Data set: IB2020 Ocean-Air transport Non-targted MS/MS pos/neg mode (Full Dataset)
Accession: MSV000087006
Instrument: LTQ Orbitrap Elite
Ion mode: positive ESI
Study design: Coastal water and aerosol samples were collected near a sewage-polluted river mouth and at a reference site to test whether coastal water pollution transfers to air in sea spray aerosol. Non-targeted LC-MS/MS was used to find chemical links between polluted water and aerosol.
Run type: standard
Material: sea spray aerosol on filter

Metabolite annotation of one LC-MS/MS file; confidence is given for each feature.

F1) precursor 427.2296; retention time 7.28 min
123.041:13 177.088:8[C9H14NaO2+] 181.083:11[C8H14NaO3+] 183.062:39[C7H12NaO4+] 193.120:8[C10H18NaO2+] 235.130:16[C12H20NaO3+] 237.109:7[C11H18NaO4+] 279.156:8[C14H24NaO4+] 295.151:19[C14H24NaO5+] 427.228:100[C20H36NaO8+ precursor]
Assignment: Likely formula C20H36O8 ([M+Na]+, ion C20H36NaO8+).

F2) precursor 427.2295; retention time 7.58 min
123.041:17 138.065:6 177.088:7[C9H14NaO2+] 181.083:10[C8H14NaO3+] 183.062:44[C7H12NaO4+] 193.120:7[C10H18NaO2+] 235.130:12[C12H20NaO3+] 237.109:9[C11H18NaO4+] 295.151:16[C14H24NaO5+] 427.227:100[C20H36NaO8+ precursor]
Assignment: Likely formula C20H36O8 ([M+Na]+, ion C20H36NaO8+).

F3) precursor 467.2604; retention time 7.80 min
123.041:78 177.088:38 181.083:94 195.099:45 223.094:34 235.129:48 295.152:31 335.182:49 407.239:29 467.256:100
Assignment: Unknown.

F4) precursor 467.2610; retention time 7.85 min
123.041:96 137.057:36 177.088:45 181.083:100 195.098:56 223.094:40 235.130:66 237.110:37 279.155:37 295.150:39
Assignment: Unassigned.

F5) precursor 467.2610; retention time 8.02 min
101.059:100[C5H9O2+] 123.041:87 179.104:59[C7H11N6+] 181.083:95[C6H9N6O+] 195.099:42[C7H11N6O+] 223.094:65[C8H11N6O2+] 235.130:89[C10H15N6O+] 237.109:38[C9H13N6O2+] 293.172:39[C13H21N6O2+] 295.150:95[C12H19N6O3+]
Assignment: Formula C21H34N6O6 ([M+H]+), rings plus double bonds: 8. No structure assigned.

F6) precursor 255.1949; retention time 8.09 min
107.085:13[C8H11+] 109.101:26[C8H13+] 121.101:13[C9H13+] 177.163:22[C13H21+] 179.143:19[C12H19O+] 191.179:61[C14H23+] 198.080:19 199.084:33 219.174:47[C15H23O+] 237.184:100[C15H25O2+]
Assignment: Composition C15H27O3+; not identified further.

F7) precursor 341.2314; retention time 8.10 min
137.096:25[C9H13O+] 151.148:28[C11H19+] 155.106:38[C9H15O2+] 177.127:26[C12H17O+] 235.205:39[C16H27O+] 269.189:38[C19H25O+] 277.215:60[C18H29O2+] 287.200:100[C19H27O2+] 295.226:37[C18H31O3+] 305.210:60[C19H29O3+]
Assignment: Composition C19H33O5+; not identified further.

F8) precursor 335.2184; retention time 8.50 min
111.005:2[C3H4NaO3+] 123.080:1 247.203:41[C15H28NaO+] 248.206:2 273.219:13[C17H30NaO+] 274.222:1 289.213:3[C17H30NaO2+] 317.208:39[C18H30NaO3+] 318.212:3 335.219:100[C18H32NaO4+ precursor]
Assignment: Likely formula C18H32O4 ([M+Na]+, ion C18H32NaO4+).

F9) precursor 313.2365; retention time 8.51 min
95.085:20[C7H11+] 109.101:100[C8H13+] 123.116:38[C9H15+] 127.111:22[C8H15O+] 143.106:25[C8H15O2+] 149.132:25[C11H17+] 151.148:28[C11H19+] 191.179:28[C14H23+] 231.210:52[C17H27+] 249.220:24[C17H29O+]
Assignment: Likely formula C18H32O4 ([M+H]+, ion C18H33O4+).

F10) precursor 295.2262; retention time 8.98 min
109.101:10[C8H13+] 121.101:7[C9H13+] 123.080:7[C8H11O+] 123.117:8[C9H15+] 149.132:9[C11H17+] 151.148:8[C11H19+] 191.179:25[C14H23+] 219.174:8[C15H23O+] 277.216:15[C18H29O2+] 295.226:100[C18H31O3+ precursor]
Assignment: Composition C18H31O3+; not identified further.

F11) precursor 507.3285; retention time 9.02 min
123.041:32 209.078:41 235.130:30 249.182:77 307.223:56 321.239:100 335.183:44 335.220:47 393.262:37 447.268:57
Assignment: No confident match or formula.

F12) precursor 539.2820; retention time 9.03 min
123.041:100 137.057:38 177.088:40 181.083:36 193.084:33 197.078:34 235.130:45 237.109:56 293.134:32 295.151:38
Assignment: Unassigned.
